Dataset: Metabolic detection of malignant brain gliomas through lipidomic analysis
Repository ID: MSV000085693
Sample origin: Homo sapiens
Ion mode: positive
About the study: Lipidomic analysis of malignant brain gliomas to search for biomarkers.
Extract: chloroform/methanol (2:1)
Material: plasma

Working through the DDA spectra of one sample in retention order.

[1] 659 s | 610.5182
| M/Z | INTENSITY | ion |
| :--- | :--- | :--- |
| 369.3515 | 1.00 | C27H45+ |
| 81.0705 | 0.33 | C6H9+ |
| 552.6082 | 0.26 |  |
| 147.1169 | 0.24 | C11H15+ |
| 161.1325 | 0.19 | C12H17+ |
| 109.1016 | 0.18 | C8H13+ |
| 95.0860 | 0.17 | C7H11+ |
| 135.1169 | 0.15 | C10H15+ |
| 370.3546 | 0.15 |  |
| 175.1481 | 0.09 | C13H19+ |
| 149.1326 | 0.09 | C11H17+ |
| 296.3317 | 0.08 | C20H42N+ |
| 93.0704 | 0.08 | C7H9+ |
| 83.0862 | 0.08 | C6H11+ |
| 207.1380 | 0.08 | C13H19O2+ |
| 107.0859 | 0.08 | C8H11+ |
| 123.1171 | 0.07 | C9H15+ |
| 69.0706 | 0.07 | C5H9+ |
-> C40H68NO3+; most likely C40H64O3 as [M+NH4]+. No structure assigned. Likely class: Steroids and steroid derivatives. Estimated probability 0.92.
Structure candidates for C40H64O3 [M+NH4]+, most likely first: CCCCCc1cc(C)c(CCC(=O)OC2CCC3(C)C(=CCC4C3CCC3(C)C(C(C)CCCC(C)C)CCC43)C2)o1: 0.08 | CCCc1cc(C)c(CCCCC(=O)OC2CCC3(C)C(=CCC4C3CCC3(C)C(C(C)CCCC(C)C)CCC43)C2)o1 (in silico): 0.03 | none of these: 0.89

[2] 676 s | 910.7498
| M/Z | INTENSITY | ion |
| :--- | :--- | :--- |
| 81.0705 | 1.00 | C6H9+ |
| 67.0550 | 0.87 | C5H7+ |
| 95.0860 | 0.85 | C7H11+ |
| 875.7119 | 0.76 | C57H95O6+ loss of H2O + NH3 |
| 93.0704 | 0.51 | C7H9+ |
| 259.2056 | 0.46 | C18H27O+ |
| 79.0549 | 0.45 | C6H7+ |
| 595.4731 | 0.41 | C39H63O4+ |
| 91.0548 | 0.40 | C7H7+ |
| 105.0703 | 0.37 | C8H9+ |
| 119.0859 | 0.35 | C9H11+ |
| 107.0860 | 0.34 | C8H11+ |
| 876.7156 | 0.34 |  |
| 109.1016 | 0.33 | C8H13+ |
| 133.1012 | 0.32 | C10H13+ |
| 121.1016 | 0.32 | C9H13+ |
| 147.1169 | 0.32 | C11H15+ |
| 69.0706 | 0.28 | C5H9+ |
-> Composition C57H100NO7+; not identified further. Estimated probability 0.91.

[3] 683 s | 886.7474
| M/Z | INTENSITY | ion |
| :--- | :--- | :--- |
| 851.7115 | 1.00 | C55H95O6+ loss of H2O + NH3 |
| 81.0705 | 0.96 | C6H9+ |
| 95.0861 | 0.84 | C7H11+ |
| 67.0550 | 0.75 | C5H7+ |
| 88.1127 | 0.65 |  |
| 93.0705 | 0.64 | C7H9+ |
| 852.7157 | 0.46 |  |
| 597.4882 | 0.46 | C39H65O4+ |
| 79.0549 | 0.44 | C6H7+ |
| 121.1014 | 0.43 | C9H13+ |
| 261.2209 | 0.41 | C18H29O+ |
| 107.0859 | 0.39 | C8H11+ |
| 69.0706 | 0.39 | C5H9+ |
| 573.4877 | 0.38 | C37H65O4+ |
| 135.1169 | 0.38 | C10H15+ |
| 109.1015 | 0.35 | C8H13+ |
| 83.0862 | 0.34 | C6H11+ |
| 571.4714 | 0.29 | C37H63O4+ |
-> Composition C55H100NO7+; not identified further. Estimated probability 0.92.

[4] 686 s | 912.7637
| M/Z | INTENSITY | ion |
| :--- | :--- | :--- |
| 81.0706 | 1.00 | C6H9+ |
| 877.7269 | 0.90 | C57H97O6+ loss of H2O + NH3 |
| 67.0550 | 0.88 | C5H7+ |
| 95.0861 | 0.76 | C7H11+ |
| 93.0704 | 0.53 | C7H9+ |
| 597.4871 | 0.49 | C39H65O4+ |
| 878.7305 | 0.45 |  |
| 79.0550 | 0.44 | C6H7+ |
| 121.1015 | 0.37 | C9H13+ |
| 107.0860 | 0.35 | C8H11+ |
| 109.1015 | 0.34 | C8H13+ |
| 69.0706 | 0.32 | C5H9+ |
| 105.0703 | 0.28 | C8H9+ |
| 83.0862 | 0.25 | C6H11+ |
| 135.1171 | 0.25 | C10H15+ |
| 119.0858 | 0.24 | C9H11+ |
| 91.0548 | 0.23 | C7H7+ |
| 599.5030 | 0.22 | C39H67O4+ |
-> Composition C57H102NO7+; not identified further. Likely class: Glycerolipids. Estimated probability 0.93.

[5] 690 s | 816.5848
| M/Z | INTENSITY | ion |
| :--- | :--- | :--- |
| 184.0734 | 1.00 |  |
| 295.2268 | 0.30 | C18H31O3+ |
| 367.3360 | 0.27 | C27H43+ |
| 277.2163 | 0.27 | C18H29O2+ |
| 399.3623 | 0.26 | C28H47O+ |
| 403.3124 | 0.20 |  |
| 88.1126 | 0.20 | C5H14N+ |
| 95.0861 | 0.17 | C7H11+ |
| 405.3102 | 0.16 |  |
| 81.0705 | 0.16 | C6H9+ |
| 159.1168 | 0.15 | C12H15+ |
| 86.0971 | 0.14 | C5H12N+ |
| 400.3659 | 0.13 |  |
| 368.3395 | 0.12 |  |
| 161.1326 | 0.12 | C12H17+ |
| 71.0862 | 0.11 | C5H11+ |
| 83.0862 | 0.11 | C6H11+ |
| 109.1015 | 0.10 | C8H13+ |
-> [M+H]+ of PC O-40:8, C48H82NO7P (rule-based lipid annotation).

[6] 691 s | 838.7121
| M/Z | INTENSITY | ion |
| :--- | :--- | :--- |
| 67.0550 | 1.00 | C5H7+ |
| 109.1016 | 0.94 | C8H13+ |
| 507.4052 | 0.93 | C31H55O5+ |
| 71.0499 | 0.82 | C4H7O+ |
| 95.0861 | 0.81 | C7H11+ |
| 81.0706 | 0.72 | C6H9+ |
| 69.0706 | 0.64 | C5H9+ |
| 475.3784 | 0.53 |  |
| 757.6350 | 0.51 | C48H85O6+ loss of C2H11NO2 |
| 83.0862 | 0.48 | C6H11+ |
| 493.3892 | 0.41 | C30H53O5+ |
| 603.5349 | 0.40 | C39H71O4+ |
| 93.0704 | 0.37 | C7H9+ |
| 97.1017 | 0.33 | C7H13+ |
| 121.1015 | 0.33 | C9H13+ |
| 789.6601 | 0.29 | C49H89O7+ loss of CH7NO |
| 135.1170 | 0.28 | C10H15+ |
| 59.0612 | 0.26 |  |
-> Composition C50H96NO8+; not identified further. Likely class: Glycerolipids. Estimated probability 0.92.

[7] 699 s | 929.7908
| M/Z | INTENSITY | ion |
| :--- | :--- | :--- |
| 88.1127 | 1.00 | C5H14N+ |
| 95.0862 | 0.78 | C7H11+ |
| 81.0706 | 0.78 | C6H9+ |
| 67.0550 | 0.67 | C5H7+ |
| 109.1018 | 0.41 | C8H13+ |
| 293.2112 | 0.37 | C18H29O3+ |
| 93.0705 | 0.37 | C7H9+ |
| 83.0861 | 0.35 | C6H11+ |
| 69.0706 | 0.33 | C5H9+ |
| 121.1015 | 0.33 | C9H13+ |
| 79.0550 | 0.32 | C6H7+ |
| 601.5168 | 0.28 |  |
| 631.4941 | 0.25 | C39H67O6+ |
| 105.0703 | 0.23 | C8H9+ |
| 107.0861 | 0.22 | C8H11+ |
| 71.0862 | 0.19 | C5H11+ |
| 135.1171 | 0.18 | C10H15+ |
| 91.0548 | 0.18 | C7H7+ |
-> Composition C57H105N2O7+; not identified further. Another ion of the same compound would help confirm this. Estimated probability 0.92.

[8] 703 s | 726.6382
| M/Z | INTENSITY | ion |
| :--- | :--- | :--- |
| 369.3515 | 1.00 | C27H45+ |
| 59.0612 | 0.44 |  |
| 88.1127 | 0.27 |  |
| 147.1169 | 0.24 | C11H15+ |
| 370.3545 | 0.23 |  |
| 161.1326 | 0.21 | C12H17+ |
| 81.0706 | 0.20 | C6H9+ |
| 95.0862 | 0.19 | C7H11+ |
| 109.1017 | 0.19 | C8H13+ |
| 135.1172 | 0.17 | C10H15+ |
| 149.1330 | 0.12 | C11H17+ |
| 175.1482 | 0.11 | C13H19+ |
| 107.0859 | 0.10 | C8H11+ |
| 133.1010 | 0.09 | C10H13+ |
| 123.1173 | 0.08 | C9H15+ |
| 83.0859 | 0.08 | C6H11+ |
| 69.0706 | 0.08 | C5H9+ |
| 71.0862 | 0.08 | C5H11+ |
-> Composition C47H84NO4+; not identified further. Likely class: Steroids and steroid derivatives. Estimated probability 0.92.

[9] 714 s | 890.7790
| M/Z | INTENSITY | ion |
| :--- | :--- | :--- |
| 261.2212 | 1.00 | C18H29O+ |
| 81.0705 | 0.78 | C6H9+ |
| 95.0860 | 0.71 | C7H11+ |
| 599.5031 | 0.71 |  |
| 577.5190 | 0.69 | C37H69O4+ |
| 93.0704 | 0.64 | C7H9+ |
| 573.4880 | 0.55 | C37H65O4+ |
| 67.0550 | 0.54 | C5H7+ |
| 107.0859 | 0.45 | C8H11+ |
| 855.7425 | 0.43 | C55H99O6+ loss of H2O + NH3 |
| 121.1015 | 0.42 | C9H13+ |
| 79.0549 | 0.40 | C6H7+ |
| 109.1015 | 0.35 | C8H13+ |
| 243.2109 | 0.35 | C18H27+ |
| 83.0862 | 0.35 | C6H11+ |
| 69.0706 | 0.33 | C5H9+ |
| 135.1169 | 0.32 | C10H15+ |
| 71.0863 | 0.29 | C5H11+ |
-> Composition C55H104NO7+; not identified further. Likely class: Glycerolipids. Estimated probability 0.93.

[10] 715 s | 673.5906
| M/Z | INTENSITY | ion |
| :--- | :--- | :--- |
| 369.3514 | 1.00 | C27H45+ |
| 147.1168 | 0.43 | C11H15+ |
| 95.0860 | 0.41 | C7H11+ |
| 81.0705 | 0.38 | C6H9+ |
| 161.1324 | 0.34 | C12H17+ |
| 109.1014 | 0.27 | C8H13+ |
| 370.3544 | 0.24 |  |
| 135.1170 | 0.24 | C10H15+ |
| 673.5908 | 0.24 | C42H82KO3+ precursor |
| 107.0860 | 0.21 | C8H11+ |
| 93.0704 | 0.20 | C7H9+ |
| 121.1015 | 0.19 | C9H13+ |
| 305.2469 | 0.18 |  |
| 149.1324 | 0.18 | C11H17+ |
| 83.0862 | 0.18 | C6H11+ |
| 69.0706 | 0.18 | C5H9+ |
| 133.1013 | 0.16 | C10H13+ |
| 67.0549 | 0.14 | C5H7+ |
-> Composition C42H82KO3+; not identified further. Another ion of the same compound would help confirm this. Estimated probability 0.94.

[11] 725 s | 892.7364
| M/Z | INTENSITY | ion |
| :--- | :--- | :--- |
| 399.3620 | 1.00 | C28H47O+ |
| 81.0705 | 0.77 | C6H9+ |
| 597.4882 | 0.76 | C39H65O4+ |
| 95.0860 | 0.71 | C7H11+ |
| 67.0550 | 0.57 | C5H7+ |
| 93.0704 | 0.52 | C7H9+ |
| 88.1127 | 0.37 |  |
| 121.1014 | 0.36 | C9H13+ |
| 367.3354 | 0.35 | C27H43+ |
| 109.1015 | 0.34 | C8H13+ |
| 79.0549 | 0.33 | C6H7+ |
| 595.4723 | 0.32 | C39H63O4+ |
| 107.0859 | 0.32 | C8H11+ |
| 159.1170 | 0.30 | C12H15+ |
| 105.0704 | 0.27 | C8H9+ |
| 69.0706 | 0.26 | C5H9+ |
| 133.1013 | 0.23 | C10H13+ |
| 91.0546 | 0.22 | C7H7+ |
-> Composition C57H98NO6+; not identified further. Likely class: Glycerolipids. Estimated probability 0.97.

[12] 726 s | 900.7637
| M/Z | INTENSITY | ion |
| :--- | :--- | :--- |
| 851.7108 | 1.00 | C55H95O6+ loss of CH7NO |
| 81.0705 | 0.76 | C6H9+ |
| 95.0860 | 0.71 | C7H11+ |
| 67.0550 | 0.64 | C5H7+ |
| 93.0704 | 0.47 | C7H9+ |
| 259.2058 | 0.42 | C18H27O+ |
| 852.7144 | 0.37 |  |
| 79.0548 | 0.36 | C6H7+ |
| 109.1016 | 0.35 | C8H13+ |
| 575.5019 | 0.32 | C37H67O4+ |
| 595.4716 | 0.32 |  |
| 121.1014 | 0.32 | C9H13+ |
| 107.0859 | 0.31 | C8H11+ |
| 69.0706 | 0.31 | C5H9+ |
| 91.0548 | 0.30 | C7H7+ |
| 105.0704 | 0.29 | C8H9+ |
| 83.0861 | 0.28 | C6H11+ |
| 133.1012 | 0.27 | C10H13+ |
-> Composition C56H102NO7+; not identified further. Estimated probability 0.92.

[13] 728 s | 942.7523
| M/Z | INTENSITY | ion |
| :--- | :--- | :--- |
| 81.0706 | 1.00 | C6H9+ |
| 91.0548 | 0.98 | C7H7+ |
| 95.0861 | 0.95 | C7H11+ |
| 67.0550 | 0.88 | C5H7+ |
| 93.0704 | 0.75 | C7H9+ |
| 79.0549 | 0.74 | C6H7+ |
| 105.0703 | 0.60 | C8H9+ |
| 621.4872 | 0.60 | C41H65O4+ |
| 119.0859 | 0.52 | C9H11+ |
| 133.1014 | 0.45 | C10H13+ |
| 131.0858 | 0.44 | C10H11+ |
| 623.5031 | 0.44 | C41H67O4+ |
| 117.0703 | 0.43 | C9H9+ |
| 121.1014 | 0.40 | C9H13+ |
| 109.1018 | 0.36 | C8H13+ |
| 145.1013 | 0.31 | C11H13+ |
| 107.0859 | 0.30 | C8H11+ |
| 69.0707 | 0.27 | C5H9+ |
-> Composition C61H100NO6+; not identified further. Likely class: Glycerolipids. Estimated probability 1.00.

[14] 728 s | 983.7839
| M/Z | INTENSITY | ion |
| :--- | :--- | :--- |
| 95.0861 | 1.00 | C7H11+ |
| 81.0706 | 0.83 | C6H9+ |
| 88.1127 | 0.55 | C5H14N+ |
| 109.1016 | 0.52 | C8H13+ |
| 651.4734 | 0.51 | C40H63N2O5+ |
| 603.5350 | 0.48 |  |
| 83.0861 | 0.44 | C6H11+ |
| 69.0707 | 0.40 | C5H9+ |
| 93.0705 | 0.33 | C7H9+ |
| 79.0550 | 0.31 | C6H7+ |
| 71.0863 | 0.31 | C5H11+ |
| 97.1017 | 0.27 | C7H13+ |
| 121.1017 | 0.26 | C9H13+ |
| 649.4565 | 0.26 | C40H61N2O5+ |
| 652.4764 | 0.23 |  |
| 91.0547 | 0.23 | C7H7+ |
| 105.0702 | 0.22 | C8H9+ |
| 653.4838 | 0.22 |  |
-> Composition C63H103N2O6+; not identified further. Another ion of the same compound would help confirm this. Estimated probability 0.94.

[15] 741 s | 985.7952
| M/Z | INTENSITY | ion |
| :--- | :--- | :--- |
| 88.1127 | 1.00 | C5H14N+ |
| 95.0860 | 0.64 | C7H11+ |
| 81.0705 | 0.55 | C6H9+ |
| 74.0971 | 0.43 | C4H12N+ |
| 653.4841 | 0.42 |  |
| 109.1016 | 0.33 | C8H13+ |
| 651.4730 | 0.29 | C40H63N2O5+ |
| 71.0862 | 0.28 | C5H11+ |
| 605.5501 | 0.26 |  |
| 83.0862 | 0.25 | C6H11+ |
| 711.4726 | 0.24 |  |
| 69.0706 | 0.24 | C5H9+ |
| 85.1019 | 0.24 | C6H13+ |
| 97.1018 | 0.23 | C7H13+ |
| 913.7437 | 0.23 | C59H97N2O5+ loss of C4H8O |
| 652.4771 | 0.23 | C41H64O6+• |
| 79.0549 | 0.21 | C6H7+ |
| 93.0706 | 0.20 | C7H9+ |
-> Composition C63H105N2O6+; not identified further. Another ion of the same compound would help confirm this. Estimated probability 0.97.

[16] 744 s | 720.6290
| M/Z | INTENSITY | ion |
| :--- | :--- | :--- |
| 369.3515 | 1.00 | C27H45+ |
| 147.1169 | 0.30 | C11H15+ |
| 95.0860 | 0.26 | C7H11+ |
| 161.1325 | 0.25 | C12H17+ |
| 81.0705 | 0.23 | C6H9+ |
| 109.1016 | 0.23 | C8H13+ |
| 135.1169 | 0.20 | C10H15+ |
| 59.0612 | 0.17 |  |
| 370.3548 | 0.16 |  |
| 175.1482 | 0.13 | C13H19+ |
| 149.1325 | 0.12 | C11H17+ |
| 69.0706 | 0.11 | C5H9+ |
| 121.1015 | 0.11 | C9H13+ |
| 107.0859 | 0.10 | C8H11+ |
| 83.0862 | 0.10 | C6H11+ |
| 123.1170 | 0.10 | C9H15+ |
| 67.0550 | 0.10 | C5H7+ |
| 97.1017 | 0.10 | C7H13+ |
-> C48H82NO3+; most likely C48H78O3 as [M+NH4]+. No structure assigned. Estimated probability 0.97.

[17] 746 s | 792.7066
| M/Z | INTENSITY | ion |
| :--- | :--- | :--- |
| 95.0861 | 1.00 | C7H11+ |
| 495.4413 | 0.96 | C31H59O4+ |
| 81.0705 | 0.87 | C6H9+ |
| 67.0550 | 0.62 | C5H7+ |
| 575.5044 | 0.60 | C37H67O4+ |
| 71.0863 | 0.57 | C5H11+ |
| 493.4252 | 0.57 | C31H57O4+ |
| 519.4417 | 0.54 | C33H59O4+ |
| 547.4724 | 0.53 | C35H63O4+ |
| 88.1126 | 0.53 |  |
| 57.0707 | 0.51 | C4H9+ |
| 109.1015 | 0.48 | C8H13+ |
| 69.0706 | 0.40 | C5H9+ |
| 83.0862 | 0.39 | C6H11+ |
| 85.1018 | 0.35 | C6H13+ |
| 97.1017 | 0.29 | C7H13+ |
| 521.4566 | 0.28 | C33H61O4+ |
| 121.1015 | 0.25 | C9H13+ |
-> Composition C49H94NO6+; not identified further. Likely class: Glycerolipids. Estimated probability 0.99.

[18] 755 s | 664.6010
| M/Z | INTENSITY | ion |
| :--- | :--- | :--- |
| 369.3517 | 1.00 | C27H45+ |
| 58.0660 | 0.20 |  |
| 147.1169 | 0.20 | C11H15+ |
| 352.3936 | 0.18 | C24H50N+ |
| 161.1325 | 0.17 | C12H17+ |
| 370.3547 | 0.16 |  |
| 109.1016 | 0.15 | C8H13+ |
| 95.0861 | 0.15 | C7H11+ |
| 135.1172 | 0.13 | C10H15+ |
| 81.0706 | 0.13 | C6H9+ |
| 88.1127 | 0.11 |  |
| 175.1485 | 0.08 | C13H19+ |
| 121.1015 | 0.07 | C9H13+ |
| 83.0862 | 0.07 | C6H11+ |
| 149.1326 | 0.07 | C11H17+ |
| 107.0860 | 0.06 | C8H11+ |
| 133.1013 | 0.06 | C10H13+ |
| 367.3360 | 0.06 | C27H43+ |
-> Composition C45H78NO2+; not identified further. Likely class: Steroids and steroid derivatives. Estimated probability 1.00.

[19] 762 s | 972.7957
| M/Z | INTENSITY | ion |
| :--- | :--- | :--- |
| 95.0861 | 1.00 | C7H11+ |
| 81.0706 | 1.00 | C6H9+ |
| 91.0548 | 0.76 | C7H7+ |
| 93.0704 | 0.75 | C7H9+ |
| 74.0971 | 0.72 |  |
| 79.0549 | 0.67 | C6H7+ |
| 625.5198 | 0.64 | C41H69O4+ |
| 109.1016 | 0.58 | C8H13+ |
| 121.1014 | 0.54 | C9H13+ |
| 105.0703 | 0.50 | C8H9+ |
| 69.0706 | 0.47 | C5H9+ |
| 651.5349 | 0.47 | C43H71O4+ |
| 119.0858 | 0.45 | C9H11+ |
| 88.1126 | 0.44 |  |
| 107.0860 | 0.43 | C8H11+ |
| 627.5347 | 0.42 | C41H71O4+ |
| 339.2892 | 0.41 | C21H39O3+ |
| 83.0861 | 0.41 | C6H11+ |
-> Composition C63H106NO6+; not identified further. Likely class: Glycerolipids. Estimated probability 1.00.

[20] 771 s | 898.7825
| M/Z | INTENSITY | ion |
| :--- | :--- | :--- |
| 95.0861 | 1.00 | C7H11+ |
| 601.5190 | 1.00 | C39H69O4+ |
| 599.5037 | 0.98 | C39H67O4+ |
| 81.0706 | 0.95 | C6H9+ |
| 67.0550 | 0.84 | C5H7+ |
| 603.5353 | 0.63 | C39H71O4+ |
| 93.0704 | 0.54 | C7H9+ |
| 69.0706 | 0.44 | C5H9+ |
| 109.1015 | 0.42 | C8H13+ |
| 83.0862 | 0.37 | C6H11+ |
| 79.0549 | 0.36 | C6H7+ |
| 121.1015 | 0.36 | C9H13+ |
| 107.0859 | 0.28 | C8H11+ |
| 97.1017 | 0.26 | C7H13+ |
| 575.5043 | 0.25 | C37H67O4+ |
| 91.0548 | 0.24 | C7H7+ |
| 600.5070 | 0.24 |  |
| 135.1170 | 0.23 | C10H15+ |
-> Composition C57H104NO6+; not identified further. Likely class: Glycerolipids. Estimated probability 1.00.

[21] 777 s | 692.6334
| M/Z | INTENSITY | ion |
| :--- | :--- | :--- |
| 88.1127 | 1.00 |  |
| 369.3515 | 0.81 | C27H45+ |
| 370.3550 | 0.81 |  |
| 147.1172 | 0.35 | C11H15+ |
| 95.0861 | 0.31 | C7H11+ |
| 161.1331 | 0.17 | C12H17+ |
| 109.1014 | 0.17 | C8H13+ |
| 371.3565 | 0.17 |  |
| 81.0704 | 0.16 | C6H9+ |
| 123.1168 | 0.16 | C9H15+ |
| 69.0705 | 0.12 | C5H9+ |
| 58.0660 | 0.12 |  |
| 310.3108 | 0.11 | C20H40NO+ |
| 71.0862 | 0.11 | C5H11+ |
| 148.1202 | 0.10 |  |
| 102.0557 | 0.10 |  |
| 215.1798 | 0.09 | C16H23+ |
| 83.0861 | 0.09 | C6H11+ |
-> Composition C47H82NO2+; not identified further. Likely class: Steroids and steroid derivatives. Estimated probability 0.95.

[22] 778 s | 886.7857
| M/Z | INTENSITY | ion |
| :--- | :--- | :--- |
| 81.0705 | 1.00 | C6H9+ |
| 95.0861 | 0.95 | C7H11+ |
| 589.5193 | 0.84 | C38H69O4+ |
| 67.0550 | 0.74 | C5H7+ |
| 587.5029 | 0.57 | C38H67O4+ |
| 599.5040 | 0.51 | C39H67O4+ |
| 93.0704 | 0.44 | C7H9+ |
| 69.0706 | 0.42 | C5H9+ |
| 83.0862 | 0.41 | C6H11+ |
| 121.1015 | 0.37 | C9H13+ |
| 79.0548 | 0.37 | C6H7+ |
| 109.1016 | 0.37 | C8H13+ |
| 601.5192 | 0.33 | C39H69O4+ |
| 264.2686 | 0.31 | C18H34N+ |
| 591.5316 | 0.30 |  |
| 71.0862 | 0.28 | C5H11+ |
| 135.1169 | 0.27 | C10H15+ |
| 97.1017 | 0.27 | C7H13+ |
-> Composition C56H104NO6+; not identified further. Likely class: Glycerolipids. Estimated probability 1.00.

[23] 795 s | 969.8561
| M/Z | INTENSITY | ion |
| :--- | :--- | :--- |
| 88.1127 | 1.00 | C5H14N+ |
| 86.0970 | 0.14 | C5H12N+ |
| 95.0861 | 0.13 | C7H11+ |
| 369.3517 | 0.13 |  |
| 111.0922 | 0.06 | C6H11N2+ |
| 370.3576 | 0.06 |  |
| 81.0704 | 0.06 | C6H9+ |
| 91.9370 | 0.06 |  |
| 909.7746 | 0.06 |  |
| 853.7369 | 0.05 |  |
| 109.1016 | 0.05 | C8H13+ |
| 111.0557 | 0.04 | C5H7N2O+ |
| 879.5992 | 0.04 |  |
| 728.8303 | 0.04 |  |
| 871.8721 | 0.04 |  |
| 884.2265 | 0.04 |  |
| 161.1320 | 0.04 |  |
| 385.1056 | 0.04 |  |
-> Composition C61H113N2O6+; not identified further. Another ion of the same compound would help confirm this. Estimated probability 0.95.

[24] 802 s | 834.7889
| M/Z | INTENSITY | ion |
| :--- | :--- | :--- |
| 561.5243 | 1.00 | C37H69O3+ |
| 71.0862 | 1.00 | C5H11+ |
| 69.0706 | 0.87 | C5H9+ |
| 535.5089 | 0.83 | C35H67O3+ |
| 563.5403 | 0.74 | C37H71O3+ |
| 83.0862 | 0.72 | C6H11+ |
| 85.1018 | 0.64 | C6H13+ |
| 97.1017 | 0.57 | C7H13+ |
| 81.0705 | 0.40 | C6H9+ |
| 537.5250 | 0.38 | C35H69O3+ |
| 95.0860 | 0.37 | C7H11+ |
| 67.0550 | 0.27 | C5H7+ |
| 562.5272 | 0.25 |  |
| 111.1172 | 0.23 | C8H15+ |
| 109.1016 | 0.21 | C8H13+ |
| 575.5036 | 0.20 |  |
| 549.4864 | 0.16 | C35H65O4+ |
| 564.5438 | 0.15 |  |
-> Ion formula probably C53H104NO5+.

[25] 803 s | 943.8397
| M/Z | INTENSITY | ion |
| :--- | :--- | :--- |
| 88.1127 | 1.00 | C5H14N+ |
| 95.0861 | 0.13 | C7H11+ |
| 102.1282 | 0.13 | C6H16N+ |
| 81.0705 | 0.11 | C6H9+ |
| 69.0706 | 0.09 | C5H9+ |
| 109.1015 | 0.08 | C8H13+ |
| 67.0551 | 0.08 | C5H7+ |
| 74.0971 | 0.07 | C4H12N+ |
| 83.0863 | 0.07 | C6H11+ |
| 625.5178 | 0.07 | C36H69N2O6+ |
| 97.1016 | 0.06 | C7H13+ |
| 93.0704 | 0.04 | C7H9+ |
| 626.5244 | 0.04 |  |
| 121.1014 | 0.04 |  |
| 71.0610 | 0.04 |  |
| 135.1169 | 0.04 |  |
| 79.0549 | 0.04 |  |
| 111.1172 | 0.04 |  |
-> Composition C59H111N2O6+; not identified further. Another ion of the same compound would help confirm this. Estimated probability 0.93.

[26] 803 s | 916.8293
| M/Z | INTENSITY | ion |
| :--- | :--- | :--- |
| 617.5503 | 1.00 | C40H73O4+ |
| 81.0706 | 0.84 | C6H9+ |
| 95.0861 | 0.81 | C7H11+ |
| 603.5348 | 0.59 | C39H71O4+ |
| 67.0550 | 0.59 | C5H7+ |
| 83.0862 | 0.48 | C6H11+ |
| 69.0706 | 0.46 | C5H9+ |
| 619.5662 | 0.43 | C40H75O4+ |
| 109.1016 | 0.41 | C8H13+ |
| 97.1017 | 0.37 | C7H13+ |
| 93.0705 | 0.29 | C7H9+ |
| 121.1015 | 0.29 | C9H13+ |
| 135.1170 | 0.27 | C10H15+ |
| 601.5190 | 0.24 | C39H69O4+ |
| 615.5347 | 0.24 | C40H71O4+ |
| 264.2684 | 0.23 | C18H34N+ |
| 71.0863 | 0.22 | C5H11+ |
| 618.5542 | 0.20 |  |
-> Composition C58H110NO6+; not identified further. Likely class: Glycerolipids. Estimated probability 1.00.

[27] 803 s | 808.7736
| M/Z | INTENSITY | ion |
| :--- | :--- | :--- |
| 71.0863 | 1.00 | C5H11+ |
| 535.5089 | 0.93 | C35H67O3+ |
| 57.0707 | 0.82 | C4H9+ |
| 537.5241 | 0.73 | C35H69O3+ |
| 85.1018 | 0.69 | C6H13+ |
| 509.4933 | 0.46 | C33H65O3+ |
| 57.0343 | 0.31 | C3H5O+ |
| 549.4883 | 0.25 |  |
| 563.5400 | 0.22 | C37H71O3+ |
| 95.0861 | 0.22 | C7H11+ |
| 536.5125 | 0.22 |  |
| 69.0706 | 0.21 | C5H9+ |
| 83.0861 | 0.19 | C6H11+ |
| 184.0736 | 0.18 |  |
| 97.1017 | 0.16 | C7H13+ |
| 538.5284 | 0.14 |  |
| 81.0704 | 0.14 | C6H9+ |
| 59.0612 | 0.13 |  |
-> C51H102NO5+; most likely C51H98O5 as [M+NH4]+. No structure assigned. Likely class: Glycerolipids. Estimated probability 0.96.

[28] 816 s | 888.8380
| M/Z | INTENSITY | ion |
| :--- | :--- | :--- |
| 589.5560 | 1.00 | C39H73O3+ |
| 69.0707 | 0.42 | C5H9+ |
| 83.0862 | 0.39 | C6H11+ |
| 97.1018 | 0.31 | C7H13+ |
| 590.5599 | 0.26 |  |
| 603.5336 | 0.18 | C39H71O4+ |
| 81.0706 | 0.18 | C6H9+ |
| 95.0861 | 0.17 | C7H11+ |
| 71.0863 | 0.12 | C5H11+ |
| 111.1173 | 0.12 | C8H15+ |
| 67.0550 | 0.10 | C5H7+ |
| 109.1017 | 0.09 | C8H13+ |
| 85.1019 | 0.08 | C6H13+ |
| 121.1016 | 0.06 | C9H13+ |
| 604.5371 | 0.05 |  |
| 135.1169 | 0.05 | C10H15+ |
| 93.0705 | 0.05 | C7H9+ |
| 107.0860 | 0.04 | C8H11+ |
-> Ion formula probably C57H110NO5+.

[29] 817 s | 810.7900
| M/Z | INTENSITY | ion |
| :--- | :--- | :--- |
| 537.5245 | 1.00 | C35H69O3+ |
| 71.0863 | 0.48 | C5H11+ |
| 57.0707 | 0.36 |  |
| 85.1018 | 0.32 | C6H13+ |
| 538.5279 | 0.24 |  |
| 551.5038 | 0.14 |  |
| 57.0344 | 0.13 |  |
| 95.0861 | 0.06 | C7H11+ |
| 81.0705 | 0.04 |  |
| 184.0735 | 0.04 |  |
| 552.5076 | 0.04 |  |
| 83.0862 | 0.04 | C6H11+ |
| 109.1015 | 0.03 | C8H13+ |
| 69.0706 | 0.03 |  |
| 97.1016 | 0.03 |  |
| 99.1173 | 0.02 | C7H15+ |
| 239.2369 | 0.02 | C16H31O+ |
| 67.0550 | 0.02 |  |
-> C51H100O5, [M+NH4]+: TG O-48:0 or an isomer (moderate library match). Class: ether triacylglycerol.
